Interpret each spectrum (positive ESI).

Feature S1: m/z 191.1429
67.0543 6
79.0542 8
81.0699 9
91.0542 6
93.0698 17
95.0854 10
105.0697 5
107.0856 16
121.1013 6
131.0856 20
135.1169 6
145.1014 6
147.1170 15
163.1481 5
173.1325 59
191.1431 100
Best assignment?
The ion is C13H19O+. Energy setting: 30.
Fragment ions: 191.1431 C13H19O+ precursor; 173.1325 C13H17+ (H2O lost); 163.1481 C12H19+ (CO lost); 147.1170 C11H15+ (C2H4O lost); 145.1014 C11H13+ (C2H6O lost); 135.1169 C10H15+ (C3H4O lost); 131.0856 C10H11+ (C3H8O lost); 121.1013 C9H13+ (C4H6O lost); 107.0856 C8H11+ (C5H8O lost); 105.0697 C8H9+ (C5H10O lost); 95.0854 C7H11+ (C6H8O lost); 93.0698 C7H9+ (C6H10O lost); 91.0542 C7H7+; 81.0699 C6H9+; 79.0542 C6H7+; 67.0543 C5H7+

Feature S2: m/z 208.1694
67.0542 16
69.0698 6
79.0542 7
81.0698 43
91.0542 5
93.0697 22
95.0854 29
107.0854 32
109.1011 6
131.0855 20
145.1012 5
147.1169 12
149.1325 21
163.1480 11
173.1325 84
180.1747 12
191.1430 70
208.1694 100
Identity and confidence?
The ion is C13H22NO+. Energy setting: 30.
Fragment ions: 208.1694 C13H22NO+ precursor; 191.1430 C13H19O+ (NH3 lost); 180.1747 C12H22N+ (CO lost); 173.1325 C13H17+ (H2O + NH3 lost); 163.1480 C12H19+ (CH3NO lost); 149.1325 C11H17+ (C2H5NO lost); 147.1169 C11H15+ (C2H7NO lost); 145.1012 C11H13+ (C2H9NO lost); 131.0855 C10H11+ (C3H11NO lost); 109.1011 C8H13+ (C5H9NO lost); 107.0854 C8H11+; 95.0854 C7H11+; 93.0697 C7H9+; 91.0542 C7H7+; 81.0698 C6H9+; 79.0542 C6H7+; 69.0698 C5H9+; 67.0542 C5H7+

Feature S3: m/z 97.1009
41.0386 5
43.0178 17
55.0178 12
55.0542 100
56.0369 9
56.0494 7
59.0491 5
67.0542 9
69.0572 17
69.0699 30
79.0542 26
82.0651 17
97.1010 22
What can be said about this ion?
The ion is C7H13+. Energy setting: 30.
Fragment ions: 97.1010 C7H13+ precursor; 69.0699 C5H9+ (C2H4 lost); 67.0542 C5H7+ (C2H6 lost); 55.0542 C4H7+ (C3H6 lost); 41.0386 C3H5+ (C4H8 lost)

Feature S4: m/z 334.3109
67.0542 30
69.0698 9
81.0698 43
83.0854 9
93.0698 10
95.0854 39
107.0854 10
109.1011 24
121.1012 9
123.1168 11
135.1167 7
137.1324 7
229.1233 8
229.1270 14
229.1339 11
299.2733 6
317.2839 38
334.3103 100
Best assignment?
The ion is C22H40NO+. Energy setting: 30.
Fragment ions: 334.3103 C22H40NO+ precursor; 317.2839 C22H37O+ (NH3 lost); 299.2733 C22H35+ (H2O + NH3 lost); 137.1324 C10H17+; 135.1167 C10H15+; 123.1168 C9H15+; 121.1012 C9H13+; 109.1011 C8H13+; 107.0854 C8H11+; 95.0854 C7H11+; 93.0698 C7H9+; 83.0854 C6H11+; 81.0698 C6H9+; 69.0698 C5H9+; 67.0542 C5H7+

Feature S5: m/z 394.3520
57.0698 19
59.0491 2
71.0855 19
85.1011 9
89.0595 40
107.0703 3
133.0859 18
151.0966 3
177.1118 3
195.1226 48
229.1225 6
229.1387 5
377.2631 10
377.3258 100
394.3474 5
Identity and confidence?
Likely formula C21H44O5 ([M+NH4]+, ion C21H48NO5+). Likely class: Organooxygen compounds. Energy setting: 30.
Fragment ions: 377.3258 C21H45O5+ (NH3 lost); 195.1226 C8H19O5+; 85.1011 C6H13+; 71.0855 C5H11+; 57.0698 C4H9+
Chance of each structure for C21H44O5 [M+NH4]+: 2-[2-[2-(2-tridecoxyethoxy)ethoxy]ethoxy]ethanol, CCCCCCCCCCCCCOCCOCCOCCOCCO 0.26; 2-[2-[2-[2-(11-methyldodecoxy)ethoxy]ethoxy]ethoxy]ethanol, CC(C)CCCCCCCCCCOCCOCCOCCOCCO 0.03; other 0.71

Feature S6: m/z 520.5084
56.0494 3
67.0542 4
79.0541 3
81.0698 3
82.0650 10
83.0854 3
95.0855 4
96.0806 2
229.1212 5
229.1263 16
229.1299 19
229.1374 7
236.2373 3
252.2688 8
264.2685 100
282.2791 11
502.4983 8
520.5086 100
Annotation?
The ion is C34H66NO2+. Likely class: Sphingolipids. Energy setting: 30.
Fragment ions: 520.5086 C34H66NO2+ precursor; 502.4983 C34H64NO+ (H2O lost); 282.2791 C18H36NO+; 264.2685 C18H34N+; 252.2688 C17H34N+; 82.0650 C5H8N+

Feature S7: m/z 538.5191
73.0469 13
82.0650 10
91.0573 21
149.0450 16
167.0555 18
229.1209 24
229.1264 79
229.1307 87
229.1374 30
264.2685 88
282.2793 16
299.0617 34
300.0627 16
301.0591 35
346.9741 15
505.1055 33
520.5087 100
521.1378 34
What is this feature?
ceramide; Cer 18:1;O2/16:0; C34H67NO3; [M+H]+. Double-bond positions are not determined. Energy setting: 30.
Fragment ions: 520.5087 C34H66NO2+ (H2O lost); 282.2793 C18H36NO+; 264.2685 C18H34N+; 82.0650 C5H8N+

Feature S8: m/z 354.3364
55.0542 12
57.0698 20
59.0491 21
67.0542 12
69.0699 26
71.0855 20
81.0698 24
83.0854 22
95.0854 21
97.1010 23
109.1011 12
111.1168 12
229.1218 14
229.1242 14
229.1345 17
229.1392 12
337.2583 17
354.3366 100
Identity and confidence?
The ion is C22H44NO2+. Energy setting: 30.
Fragment ions: 354.3366 C22H44NO2+ precursor; 111.1168 C8H15+; 109.1011 C8H13+; 97.1010 C7H13+; 95.0854 C7H11+; 83.0854 C6H11+; 81.0698 C6H9+; 71.0855 C5H11+; 69.0699 C5H9+; 67.0542 C5H7+; 59.0491 C3H7O+; 57.0698 C4H9+; 55.0542 C4H7+

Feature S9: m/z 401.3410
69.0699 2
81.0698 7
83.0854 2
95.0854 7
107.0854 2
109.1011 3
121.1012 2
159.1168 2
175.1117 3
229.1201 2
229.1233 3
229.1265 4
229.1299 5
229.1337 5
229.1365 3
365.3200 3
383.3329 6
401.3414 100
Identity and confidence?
The ion is C27H45O2+. Likely class: Steroids and steroid derivatives. Energy setting: 30.
Fragment ions: 401.3414 C27H45O2+ precursor; 365.3200 C27H41+ (2 H2O lost); 175.1117 C12H15O+; 159.1168 C12H15+; 121.1012 C9H13+; 109.1011 C8H13+; 107.0854 C8H11+; 95.0854 C7H11+; 83.0854 C6H11+; 81.0698 C6H9+; 69.0699 C5H9+
Chance of each structure for C27H44O2 [M+H]+: alfacalcidol, C=C1C(=CC=C2CCCC3(C)C2CCC3C(C)CCCC(C)C)CC(O)CC1O 0.25; 7-Oxocholesterol, CC(C)CCCC(C)C1CCC2C3C(=O)C=C4CC(O)CCC4(C)C3CCC12C 0.07; 7-Dehydrocholesterol 5,6-oxide, CC(C)CCCC(C)C1CCC2C3=CC4OC45CC(O)CCC5(C)C3CCC21C 0.05; other 0.63

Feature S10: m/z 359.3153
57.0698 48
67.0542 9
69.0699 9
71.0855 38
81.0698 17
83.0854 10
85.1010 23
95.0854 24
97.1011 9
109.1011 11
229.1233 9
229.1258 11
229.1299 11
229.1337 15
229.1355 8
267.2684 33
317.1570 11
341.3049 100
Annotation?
[M+H]+ of C21H42O4. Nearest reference: MG 18:0; the fit is partial. Compound class: monoacylglycerol. Energy setting: 30.
Fragment ions: 341.3049 C21H41O3+ (H2O lost); 267.2684 C18H35O+ (C3H8O3 lost); 109.1011 C8H13+; 97.1011 C7H13+; 95.0854 C7H11+; 85.1010 C6H13+; 83.0854 C6H11+; 81.0698 C6H9+; 71.0855 C5H11+; 69.0699 C5H9+; 67.0542 C5H7+; 57.0698 C4H9+

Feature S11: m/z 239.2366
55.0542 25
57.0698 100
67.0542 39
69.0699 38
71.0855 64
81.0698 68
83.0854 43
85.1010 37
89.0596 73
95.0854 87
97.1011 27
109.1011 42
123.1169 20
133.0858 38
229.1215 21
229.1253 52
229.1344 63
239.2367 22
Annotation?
The ion is C16H31O+. Likely class: Fatty Acyls. Energy setting: 30.
Fragment ions: 239.2367 C16H31O+ precursor; 123.1169 C9H15+; 109.1011 C8H13+; 97.1011 C7H13+; 95.0854 C7H11+; 85.1010 C6H13+; 83.0854 C6H11+; 81.0698 C6H9+; 71.0855 C5H11+; 69.0699 C5H9+; 67.0542 C5H7+; 57.0698 C4H9+; 55.0542 C4H7+

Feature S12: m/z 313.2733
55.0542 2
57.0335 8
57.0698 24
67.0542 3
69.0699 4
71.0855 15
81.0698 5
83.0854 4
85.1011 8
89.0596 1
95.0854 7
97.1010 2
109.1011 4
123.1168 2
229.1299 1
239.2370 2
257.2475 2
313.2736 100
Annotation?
The ion is C19H37O3+. Likely class: Glycerolipids. Energy setting: 30.
Fragment ions: 313.2736 C19H37O3+ precursor; 257.2475 C16H33O2+ (C3H4O lost); 239.2370 C16H31O+ (C3H6O2 lost); 123.1168 C9H15+; 109.1011 C8H13+; 97.1010 C7H13+; 95.0854 C7H11+; 85.1011 C6H13+; 83.0854 C6H11+; 81.0698 C6H9+; 71.0855 C5H11+; 69.0699 C5H9+; 67.0542 C5H7+; 57.0698 C4H9+; 57.0335 C3H5O+; 55.0542 C4H7+

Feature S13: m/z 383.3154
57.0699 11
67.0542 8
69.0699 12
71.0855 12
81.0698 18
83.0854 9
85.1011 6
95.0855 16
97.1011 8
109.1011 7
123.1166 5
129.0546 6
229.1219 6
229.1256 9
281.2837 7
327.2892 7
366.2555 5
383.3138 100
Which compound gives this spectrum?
The ion is C23H43O4+. Energy setting: 30.
Fragment ions: 383.3138 C23H43O4+ precursor; 327.2892 C20H39O3+ (C3H4O lost); 281.2837 C19H37O+; 129.0546 C6H9O3+; 123.1166 C9H15+; 109.1011 C8H13+; 97.1011 C7H13+; 95.0855 C7H11+; 85.1011 C6H13+; 83.0854 C6H11+; 81.0698 C6H9+; 71.0855 C5H11+; 69.0699 C5H9+; 67.0542 C5H7+; 57.0699 C4H9+

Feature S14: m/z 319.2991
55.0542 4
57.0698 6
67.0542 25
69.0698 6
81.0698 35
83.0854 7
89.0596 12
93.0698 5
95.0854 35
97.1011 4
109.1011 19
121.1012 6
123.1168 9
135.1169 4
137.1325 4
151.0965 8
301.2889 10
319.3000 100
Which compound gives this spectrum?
The ion is C22H39O+. Likely class: Fatty Acyls. Energy setting: 30.
Fragment ions: 319.3000 C22H39O+ precursor; 301.2889 C22H37+ (H2O lost); 137.1325 C10H17+; 135.1169 C10H15+; 123.1168 C9H15+; 121.1012 C9H13+; 109.1011 C8H13+; 97.1011 C7H13+; 95.0854 C7H11+; 93.0698 C7H9+; 83.0854 C6H11+; 81.0698 C6H9+; 69.0698 C5H9+; 67.0542 C5H7+; 57.0698 C4H9+; 55.0542 C4H7+

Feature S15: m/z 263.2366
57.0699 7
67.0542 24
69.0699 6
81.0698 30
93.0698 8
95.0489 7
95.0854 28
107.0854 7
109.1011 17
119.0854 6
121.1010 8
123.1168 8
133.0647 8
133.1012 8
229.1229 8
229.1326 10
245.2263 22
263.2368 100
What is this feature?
The ion is C18H31O+. Likely class: Fatty Acyls. Energy setting: 30.
Fragment ions: 263.2368 C18H31O+ precursor; 245.2263 C18H29+ (H2O lost); 133.1012 C10H13+; 123.1168 C9H15+; 121.1010 C9H13+; 119.0854 C9H11+; 109.1011 C8H13+; 107.0854 C8H11+; 95.0854 C7H11+; 95.0489 C6H7O+; 93.0698 C7H9+; 81.0698 C6H9+; 69.0699 C5H9+; 67.0542 C5H7+; 57.0699 C4H9+

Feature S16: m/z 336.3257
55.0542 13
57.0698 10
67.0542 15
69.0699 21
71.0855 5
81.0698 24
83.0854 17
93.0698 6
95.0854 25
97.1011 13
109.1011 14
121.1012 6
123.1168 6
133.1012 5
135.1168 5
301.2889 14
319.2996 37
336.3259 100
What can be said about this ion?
The ion is C22H42NO+. Energy setting: 30.
Fragment ions: 336.3259 C22H42NO+ precursor; 319.2996 C22H39O+ (NH3 lost); 301.2889 C22H37+ (H2O + NH3 lost); 135.1168 C10H15+; 133.1012 C10H13+; 123.1168 C9H15+; 121.1012 C9H13+; 109.1011 C8H13+; 97.1011 C7H13+; 95.0854 C7H11+; 93.0698 C7H9+; 83.0854 C6H11+; 81.0698 C6H9+; 71.0855 C5H11+; 69.0699 C5H9+; 67.0542 C5H7+; 57.0698 C4H9+; 55.0542 C4H7+

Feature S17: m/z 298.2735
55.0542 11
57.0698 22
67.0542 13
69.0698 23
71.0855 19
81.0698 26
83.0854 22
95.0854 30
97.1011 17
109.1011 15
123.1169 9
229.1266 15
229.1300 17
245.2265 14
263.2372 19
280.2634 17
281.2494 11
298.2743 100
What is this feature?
The ion is C18H36NO2+. Energy setting: 30.
Fragment ions: 298.2743 C18H36NO2+ precursor; 280.2634 C18H34NO+ (H2O lost); 263.2372 C18H31O+ (H2O + NH3 lost); 245.2265 C18H29+ (2 H2O + NH3 lost); 123.1169 C9H15+; 109.1011 C8H13+; 97.1011 C7H13+; 95.0854 C7H11+; 83.0854 C6H11+; 81.0698 C6H9+; 71.0855 C5H11+; 69.0698 C5H9+; 67.0542 C5H7+; 57.0698 C4H9+; 55.0542 C4H7+

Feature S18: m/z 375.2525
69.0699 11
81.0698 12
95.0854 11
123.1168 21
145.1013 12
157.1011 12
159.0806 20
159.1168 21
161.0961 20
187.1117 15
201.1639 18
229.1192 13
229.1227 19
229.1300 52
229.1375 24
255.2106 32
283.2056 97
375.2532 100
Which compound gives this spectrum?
Likely formula C23H34O4 ([M+H]+, ion C23H35O4+). Likely class: Prenol lipids. Energy setting: 30.
Fragment ions: 375.2532 C23H35O4+ precursor; 283.2056 C20H27O+ (C3H8O3 lost); 255.2106 C19H27+; 201.1639 C15H21+; 187.1117 C13H15O+; 161.0961 C11H13O+; 159.1168 C12H15+; 159.0806 C11H11O+; 157.1011 C12H13+; 145.1013 C11H13+; 123.1168 C9H15+; 95.0854 C7H11+; 81.0698 C6H9+; 69.0699 C5H9+
Chance of each structure for C23H34O4 [M+H]+: CC(C=CC1=C(C)CCCC1(C)C)=CC=CC(C)=CC(=O)OCC(O)CO (in silico) 0.13; CC(C=CC1=C(C)CCCC1(C)C)=CC=CC(C)=CC(=O)OC(CO)CO (in silico) 0.07; other 0.80

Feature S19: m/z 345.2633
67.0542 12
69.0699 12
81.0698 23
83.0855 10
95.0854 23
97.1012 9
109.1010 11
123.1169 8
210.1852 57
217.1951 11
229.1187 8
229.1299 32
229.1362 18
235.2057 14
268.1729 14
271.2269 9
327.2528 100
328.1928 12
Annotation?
The ion is C19H37O5+. Energy setting: 30.
Fragment ions: 327.2528 C19H35O4+ (H2O lost); 271.2269 C16H31O3+ (C3H6O2 lost); 235.2057 C16H27O+; 217.1951 C16H25+; 123.1169 C9H15+; 109.1010 C8H13+; 97.1012 C7H13+; 95.0854 C7H11+; 83.0855 C6H11+; 81.0698 C6H9+; 69.0699 C5H9+; 67.0542 C5H7+

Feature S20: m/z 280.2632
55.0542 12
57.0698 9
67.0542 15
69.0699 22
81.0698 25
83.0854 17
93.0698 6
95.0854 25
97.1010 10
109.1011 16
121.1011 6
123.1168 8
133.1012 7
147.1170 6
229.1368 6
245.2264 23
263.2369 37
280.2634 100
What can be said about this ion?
The ion is C18H34NO+. Likely class: Fatty Acyls. May be an in-source fragment of S17. Energy setting: 30.
Fragment ions: 280.2634 C18H34NO+ precursor; 263.2369 C18H31O+ (NH3 lost); 245.2264 C18H29+ (H2O + NH3 lost); 147.1170 C11H15+; 133.1012 C10H13+; 123.1168 C9H15+; 121.1011 C9H13+; 109.1011 C8H13+; 97.1010 C7H13+; 95.0854 C7H11+; 93.0698 C7H9+; 83.0854 C6H11+; 81.0698 C6H9+; 69.0699 C5H9+; 67.0542 C5H7+; 57.0698 C4H9+; 55.0542 C4H7+
